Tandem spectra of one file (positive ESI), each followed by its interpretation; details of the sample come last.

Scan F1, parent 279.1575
1. 149.0229, 999 (C8H5O3+)
2. 167.0333, 118 (C8H7O4+)
3. 261.1098, 60
4. 261.1477, 43 (C16H21O3+ loss of H2O)
5. 279.1603, 101 (precursor)
Annotation: Likely formula C16H22O4 ([M+H]+, ion C16H23O4+). Likely class: Benzene and substituted derivatives. (p = 0.97). tR 0.0 min.
Possible structures for C16H22O4 [M+H]+ (probability): Dibutyl phthalate, CCCCOC(=O)c1ccccc1C(=O)OCCCC, p=10%; MEHP, CCCCC(CC)COC(=O)c1ccccc1C(=O)O, p=4%; Diisobutyl phthalate, CC(C)COC(=O)c1ccccc1C(=O)OCC(C)C, p=4%; none of these, p=82%

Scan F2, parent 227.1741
1. 96.0805, 21 (C6H10N+)
2. 100.1117, 126 (C6H14N+)
3. 114.0909, 32 (C6H12NO+)
4. 149.0235, 8
5. 209.1645, 207 (C12H21N2O+ loss of H2O)
6. 227.1751, 999 (precursor)
Annotation: Likely formula C12H22N2O2 ([M+H]+, ion C12H23N2O2+). (p = 0.93). tR 0.0 min.
Possible structures for C12H22N2O2 [M+H]+ (probability): 1,8-diazacyclotetradeca-7,14-diene-7,14-diol, OC1=NCCCCCC(O)=NCCCCC1, p=25%; 1,8-diazacyclotetradecane-2,7-dione, O=C1CCCCC(=O)NCCCCCCN1, p=11%; 6-(3,4,5,6-tetrahydro-2H-azepin-7-ylamino)hexanoic acid, O=C(O)CCCCCNC1=NCCCCC1, p=6%; none of these, p=58%

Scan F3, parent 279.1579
1. 149.0229, 999 (C8H5O3+)
2. 167.0335, 86 (C8H7O4+)
3. 219.1011, 40 (C13H15O3+ loss of C3H8O)
4. 233.1168, 46 (C14H17O3+ loss of C2H6O)
5. 261.1471, 51 (C16H21O3+ loss of H2O)
6. 279.1604, 91 (precursor)
Annotation: Likely formula C16H22O4 ([M+H]+, ion C16H23O4+). Likely class: Benzene and substituted derivatives. (p = 0.98). tR 0.1 min.
Possible structures for C16H22O4 [M+H]+ (probability): Dibutyl phthalate, CCCCOC(=O)c1ccccc1C(=O)OCCCC, p=10%; MEHP, CCCCC(CC)COC(=O)c1ccccc1C(=O)O, p=4%; Diisobutyl phthalate, CC(C)COC(=O)c1ccccc1C(=O)OCC(C)C, p=4%; none of these, p=82%

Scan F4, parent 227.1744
1. 96.0803, 23 (C6H10N+)
2. 100.1116, 118 (C6H14N+)
3. 114.0909, 34 (C6H12NO+)
4. 199.1112, 10
5. 209.1643, 218 (C12H21N2O+ loss of H2O)
6. 227.1748, 999 (precursor)
Annotation: The ion is C12H23N2O2+. (p = 0.99). tR 0.1 min.

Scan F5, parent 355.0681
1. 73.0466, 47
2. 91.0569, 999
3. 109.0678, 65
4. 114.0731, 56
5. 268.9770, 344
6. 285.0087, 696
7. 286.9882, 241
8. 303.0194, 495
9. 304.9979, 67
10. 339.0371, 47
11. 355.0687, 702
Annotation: Unassigned. tR 0.1 min.

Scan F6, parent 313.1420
1. 85.1012, 46 (C6H13+)
2. 87.9463, 46
3. 91.0538, 999 (C7H7+)
4. 126.1010, 40
5. 129.0548, 127 (C6H9O3+)
6. 147.0654, 113 (C6H11O4+)
7. 149.0228, 534 (C8H5O3+)
8. 164.0227, 40
9. 267.1391, 47
10. 272.8662, 42
11. 285.1477, 64 (C18H21O3+ loss of CO)
12. 313.1452, 151 (precursor)
Annotation: The ion is C19H21O4+. Likely class: Benzene and substituted derivatives. (p = 1.00). tR 0.2 min.

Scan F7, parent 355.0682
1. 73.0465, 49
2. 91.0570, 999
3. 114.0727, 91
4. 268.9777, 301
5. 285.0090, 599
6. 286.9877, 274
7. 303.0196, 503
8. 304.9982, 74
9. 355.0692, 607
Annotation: No confident match or formula. tR 0.3 min.

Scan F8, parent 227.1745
1. 96.0804, 24 (C6H10N+)
2. 100.1116, 110 (C6H14N+)
3. 114.0911, 30 (C6H12NO+)
4. 149.0236, 10
5. 209.1643, 218 (C12H21N2O+ loss of H2O)
6. 227.1749, 999 (precursor)
Annotation: The ion is C12H23N2O2+. (p = 0.99). tR 0.3 min.

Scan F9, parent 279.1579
1. 149.0229, 999 (C8H5O3+)
2. 167.0337, 87 (C8H7O4+)
3. 233.1136, 41
4. 261.1087, 54
5. 261.1464, 54
6. 279.1607, 90 (precursor)
Annotation: Likely formula C16H22O4 ([M+H]+, ion C16H23O4+). Likely class: Benzene and substituted derivatives. (p = 0.99). tR 0.5 min.
Possible structures for C16H22O4 [M+H]+ (probability): Dibutyl phthalate, CCCCOC(=O)c1ccccc1C(=O)OCCCC, p=10%; MEHP, CCCCC(CC)COC(=O)c1ccccc1C(=O)O, p=4%; Diisobutyl phthalate, CC(C)COC(=O)c1ccccc1C(=O)OCC(C)C, p=4%; none of these, p=82%

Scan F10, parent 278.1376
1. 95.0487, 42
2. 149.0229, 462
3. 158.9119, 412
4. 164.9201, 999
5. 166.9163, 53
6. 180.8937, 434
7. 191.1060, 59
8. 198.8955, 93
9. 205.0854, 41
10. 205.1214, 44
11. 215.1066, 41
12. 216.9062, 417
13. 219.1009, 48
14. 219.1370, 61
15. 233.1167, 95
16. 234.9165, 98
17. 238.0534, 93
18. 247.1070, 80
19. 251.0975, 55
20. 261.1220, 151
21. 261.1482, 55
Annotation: No confident match or formula. tR 0.8 min.

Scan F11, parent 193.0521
1. 84.0566, 217
2. 97.0280, 66 (C5H5O2+ loss of C2H8O2S)
3. 143.0159, 71 (C6H7O2S+ loss of CH6O2)
4. 147.0471, 999 (C6H11O2S+ loss of CH2O2)
5. 149.0229, 43
6. 161.0264, 272 (C6H9O3S+ loss of CH4O)
7. 193.0504, 201 (precursor)
Annotation: Likely formula C7H12O4S ([M+H]+, ion C7H13O4S+). (p = 0.93). tR 1.0 min.

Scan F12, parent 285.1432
1. 154.0867, 6 (C8H12NO2+)
2. 186.0996, 9
3. 197.0920, 37 (C9H13N2O3+ loss of C4H8O2)
4. 226.1306, 51 (C11H18N2O3+•)
5. 228.0875, 13
6. 230.0893, 14 (C9H14N2O5+•)
7. 239.1018, 12 (C11H15N2O4+ loss of C2H6O)
8. 239.1387, 9 (C12H19N2O3+ loss of CH2O2)
9. 241.0813, 37 (C10H13N2O5+ loss of C3H8)
10. 245.1128, 141 (C10H17N2O5+ loss of C3H4)
11. 248.1529, 6
12. 251.1405, 7
13. 266.1618, 6
14. 267.0991, 12
15. 267.1324, 16 (C13H19N2O4+ loss of H2O)
16. 270.1206, 117 (C12H18N2O5+•)
17. 281.1859, 40
18. 285.1440, 999 (precursor)
Annotation: Likely formula C13H20N2O5 ([M+H]+, ion C13H21N2O5+). Likely class: Carboxylic acids and derivatives. (p = 0.88). tR 1.0 min.
Possible structures for C13H20N2O5 [M+H]+ (probability): Palythene, CC=CNC1=C(OC)C(=NCC(=O)O)CC(O)(CO)C1, p=49%; none of these, p=51%

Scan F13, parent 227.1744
1. 96.0802, 17 (C6H10N+)
2. 100.1116, 79 (C6H14N+)
3. 114.0909, 30 (C6H12NO+)
4. 209.0938, 10
5. 209.1292, 8
6. 209.1643, 191 (C12H21N2O+ loss of H2O)
7. 227.1747, 999 (precursor)
Annotation: The ion is C12H23N2O2+. (p = 0.99). tR 1.1 min.

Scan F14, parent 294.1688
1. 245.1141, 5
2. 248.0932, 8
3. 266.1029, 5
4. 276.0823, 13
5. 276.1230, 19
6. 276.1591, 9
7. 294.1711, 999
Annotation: Unknown. tR 1.1 min.

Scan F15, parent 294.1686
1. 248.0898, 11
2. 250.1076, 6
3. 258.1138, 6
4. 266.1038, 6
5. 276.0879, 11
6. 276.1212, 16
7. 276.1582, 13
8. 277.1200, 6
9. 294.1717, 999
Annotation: No confident match or formula. tR 1.2 min.

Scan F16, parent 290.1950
1. 81.0696, 46 (C6H9+)
2. 85.0645, 255 (C5H9O+)
3. 99.0435, 79 (C5H7O2+)
4. 107.0853, 45 (C8H11+)
5. 113.0591, 48 (C6H9O2+)
6. 119.0851, 385 (C9H11+)
7. 125.0591, 59 (C7H9O2+)
8. 127.0751, 149 (C7H11O2+)
9. 133.1005, 66 (C10H13+)
10. 137.0959, 479 (C9H13O+)
11. 143.0705, 113 (C7H11O3+)
12. 151.1119, 130 (C10H15O+)
13. 155.1064, 147 (C9H15O2+)
14. 161.0702, 50
15. 161.1323, 217 (C12H17+)
16. 169.1223, 110 (C10H17O2+)
17. 171.1153, 48 (C13H15+)
18. 179.1424, 62 (C12H19O+)
19. 189.1266, 93 (C13H17O+)
20. 207.1375, 789 (C13H19O2+ loss of CH9NO3)
21. 225.1483, 717 (C13H21O3+ loss of CH7NO2)
22. 236.1638, 71 (C14H22NO2+ loss of 3 H2O)
23. 243.1590, 241 (C13H23O4+ loss of CH5NO)
24. 244.0954, 48
25. 246.1124, 61
26. 254.1747, 482 (C14H24NO3+ loss of 2 H2O)
27. 272.0931, 55
28. 272.1855, 999 (C14H26NO4+ loss of H2O)
Annotation: The ion is C14H28NO5+. (p = 0.99). tR 1.2 min.

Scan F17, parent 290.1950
1. 81.0693, 77 (C6H9+)
2. 85.0642, 257 (C5H9O+)
3. 99.0437, 106 (C5H7O2+)
4. 105.0693, 59 (C8H9+)
5. 111.0796, 87 (C7H11O+)
6. 119.0851, 330 (C9H11+)
7. 127.0751, 168 (C7H11O2+)
8. 133.1006, 123 (C10H13+)
9. 137.0958, 460 (C9H13O+)
10. 143.0701, 114 (C7H11O3+)
11. 151.1114, 112 (C10H15O+)
12. 155.1062, 162 (C9H15O2+)
13. 161.0707, 60
14. 161.1324, 157 (C12H17+)
15. 169.1214, 119 (C10H17O2+)
16. 179.1428, 102 (C12H19O+)
17. 189.1266, 83 (C13H17O+)
18. 207.1374, 792 (C13H19O2+ loss of CH9NO3)
19. 225.1479, 742 (C13H21O3+ loss of CH7NO2)
20. 236.1632, 54 (C14H22NO2+ loss of 3 H2O)
21. 243.1585, 266 (C13H23O4+ loss of CH5NO)
22. 244.0961, 65
23. 254.1747, 562 (C14H24NO3+ loss of 2 H2O)
24. 262.1058, 58
25. 272.0917, 60
26. 272.1059, 61
27. 272.1282, 52
28. 272.1852, 999 (C14H26NO4+ loss of H2O)
Annotation: The ion is C14H28NO5+. (p = 0.99). tR 1.2 min.

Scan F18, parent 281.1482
1. 136.0755, 5 (C8H10NO+)
2. 207.1130, 6 (C11H15N2O2+ loss of C3H6O2)
3. 219.1492, 6 (C13H19N2O+ loss of CH2O3)
4. 235.1103, 7
5. 237.1215, 12 (C12H17N2O3+ loss of C2H4O)
6. 245.1282, 22 (C14H17N2O2+ loss of 2 H2O)
7. 263.0685, 12
8. 263.1025, 32
9. 263.1382, 107 (C14H19N2O3+ loss of H2O)
10. 264.0850, 6
11. 281.1488, 999 (precursor)
Annotation: Ion formula probably C14H21N2O4+. This ion alone may not settle the call. (p = 0.82). tR 1.3 min.

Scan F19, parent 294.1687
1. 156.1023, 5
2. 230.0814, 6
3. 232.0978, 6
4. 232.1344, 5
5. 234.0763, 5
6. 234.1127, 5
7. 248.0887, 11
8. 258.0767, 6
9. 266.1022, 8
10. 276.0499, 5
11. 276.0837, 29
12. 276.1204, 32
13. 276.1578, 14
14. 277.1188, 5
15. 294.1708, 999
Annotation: No confident match or formula. tR 1.3 min.

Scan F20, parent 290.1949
1. 81.0697, 45 (C6H9+)
2. 85.0645, 266 (C5H9O+)
3. 99.0437, 73 (C5H7O2+)
4. 111.0800, 64 (C7H11O+)
5. 119.0852, 295 (C9H11+)
6. 127.0751, 157 (C7H11O2+)
7. 133.1009, 100 (C10H13+)
8. 137.0958, 435 (C9H13O+)
9. 143.0700, 92 (C7H11O3+)
10. 151.1116, 86 (C10H15O+)
11. 155.1064, 154 (C9H15O2+)
12. 161.1320, 152 (C12H17+)
13. 169.1220, 118 (C10H17O2+)
14. 179.1425, 90 (C12H19O+)
15. 189.1272, 91 (C13H17O+)
16. 207.1375, 674 (C13H19O2+ loss of CH9NO3)
17. 225.1481, 710 (C13H21O3+ loss of CH7NO2)
18. 236.1633, 45 (C14H22NO2+ loss of 3 H2O)
19. 243.1587, 241 (C13H23O4+ loss of CH5NO)
20. 254.1746, 512 (C14H24NO3+ loss of 2 H2O)
21. 272.1853, 999 (C14H26NO4+ loss of H2O)
Annotation: The ion is C14H28NO5+. (p = 0.99). tR 1.4 min.

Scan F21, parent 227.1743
1. 84.0446, 6 (C4H6NO+)
2. 96.0805, 17 (C6H10N+)
3. 100.1117, 74 (C6H14N+)
4. 114.0911, 22 (C6H12NO+)
5. 116.0703, 21 (C5H10NO2+)
6. 129.0522, 18
7. 181.0984, 11
8. 199.1103, 9
9. 209.0936, 14
10. 209.1301, 9
11. 209.1645, 150 (C12H21N2O+ loss of H2O)
12. 227.1749, 999 (precursor)
Annotation: The ion is C12H23N2O2+. (p = 0.99). tR 1.5 min.

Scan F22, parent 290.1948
1. 81.0696, 44 (C6H9+)
2. 85.0644, 219 (C5H9O+)
3. 99.0437, 71 (C5H7O2+)
4. 111.0801, 61 (C7H11O+)
5. 119.0852, 352 (C9H11+)
6. 127.0750, 154 (C7H11O2+)
7. 133.1009, 103 (C10H13+)
8. 137.0959, 416 (C9H13O+)
9. 143.0700, 98 (C7H11O3+)
10. 151.1115, 94 (C10H15O+)
11. 155.1063, 141 (C9H15O2+)
12. 161.1322, 157 (C12H17+)
13. 163.1118, 41 (C11H15O+)
14. 169.1220, 124 (C10H17O2+)
15. 179.1427, 94 (C12H19O+)
16. 189.1270, 93 (C13H17O+)
17. 207.1376, 732 (C13H19O2+ loss of CH9NO3)
18. 225.1481, 725 (C13H21O3+ loss of CH7NO2)
19. 236.1636, 43 (C14H22NO2+ loss of 3 H2O)
20. 243.1587, 252 (C13H23O4+ loss of CH5NO)
21. 254.1746, 558 (C14H24NO3+ loss of 2 H2O)
22. 272.1852, 999 (C14H26NO4+ loss of H2O)
Annotation: The ion is C14H28NO5+. (p = 0.99). tR 1.6 min.

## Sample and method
Source given for the study: environmental samples
MS platform: LTQ Orbitrap Elite
Preparation in this study: 1 L bulk water filtered (0.2 um), dissolved organic matter extracted by solid phase extraction on PPL (200 mg); LTQ Orbitrap Elite LC-MS.
Study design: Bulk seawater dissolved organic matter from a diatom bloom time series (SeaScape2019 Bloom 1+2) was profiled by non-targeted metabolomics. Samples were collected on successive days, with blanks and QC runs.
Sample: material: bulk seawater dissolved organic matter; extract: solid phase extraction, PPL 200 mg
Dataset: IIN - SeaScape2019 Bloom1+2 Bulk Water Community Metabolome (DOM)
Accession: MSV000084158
